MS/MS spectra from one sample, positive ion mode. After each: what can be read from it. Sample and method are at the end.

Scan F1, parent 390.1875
**Big peaks (over 30%)** 121.0646 [C8H9O+]
**Mid-size peaks (10 to 30%)** 86.0969 [C5H12N+]	132.1012 [C6H14NO2+]	138.0907 [C8H12NO+]	241.0834 [C10H13N2O5+]	259.0912 [C10H15N2O6+]
**Small peaks (up to 10%)** 73.0483	77.0394	84.0459	93.0700 [C7H9+]	103.0569	126.0892	129.0994	130.0493 [C5H8NO3+]	136.0755 [C8H10NO+]	144.0990	148.0635	215.1403	216.0992	268.9941	357.0711	372.1903
Interpretation: Ion C16H28N3O8+, likely [M+H]+ of C16H27N3O8; structure open. Retention 93 s.

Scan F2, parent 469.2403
**Big peaks (over 30%)** 226.1184 [C10H16N3O3+]	227.1022 [C10H15N2O4+]	354.1768 [C15H24N5O5+]	469.2393 [C20H33N6O7+ precursor]
**Mid-size peaks (10 to 30%)** 70.0667	115.0861 [C5H11N2O+]	198.1245 [C9H16N3O2+]	239.1125	244.1265 [C5H18N5O6+]	452.2142 [C20H30N5O7+ (loss of NH3)]
**Small peaks (up to 10%)** 84.0456 [C4H6NO+]	116.0720	129.0659 [C5H9N2O2+]	146.0905	209.0934 [C10H13N2O3+]	211.1159	240.0957	243.1451 [C10H19N4O3+]	257.1242 [C10H17N4O4+]	326.1801	337.1552	355.1645
Interpretation: Ion C20H33N6O7+, likely [M+H]+ of C20H32N6O7; structure open. Class: Polypeptides. Retention 93 s.
Ranked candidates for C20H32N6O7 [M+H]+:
  NC(=O)CCC(NC(=O)C1CCCN1)C(=O)NC(CCC(N)=O)C(=O)N1CCCC1C(=O)O (in silico), p=16%
  none of these, p=84%

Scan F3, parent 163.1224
**Big peaks (over 30%)** 147.0915 [C9H11N2+ (loss of CH4)]	163.1223 [C10H15N2+ precursor]
**Mid-size peaks (10 to 30%)** 53.0414	80.0497 [C5H6N+ (loss of C5H9N)]	135.0912 [C8H11N2+ (loss of C2H4)]	148.0999
**Small peaks (up to 10%)** 51.0261	65.0390 [C5H5+ (loss of C5H10N2)]	67.0556 [C5H7+ (loss of C5H8N2)]	77.0391 [C6H5+ (loss of C4H10N2)]	78.0351 [C5H4N+ (loss of C5H11N)]	79.0550 [C6H7+ (loss of C4H8N2)]	94.0656 [C6H8N+ (loss of C4H7N)]	106.0655 [C7H8N+ (loss of C3H7N)]	107.0717	119.0590	121.0751 [C7H9N2+ (loss of C3H6)]	131.0607	132.0690	133.0769 [C8H9N2+ (loss of C2H6)]	145.0757	161.1090
Interpretation: Ion C10H15N2+, likely [M+H]+ of C10H14N2; structure open. Class: Diazines. Retention 95 s.

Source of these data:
Source given for the study: vinegar
Acquired on: Agilent 5977B,  TripleTOF5600
Material: commercial vinegar
Data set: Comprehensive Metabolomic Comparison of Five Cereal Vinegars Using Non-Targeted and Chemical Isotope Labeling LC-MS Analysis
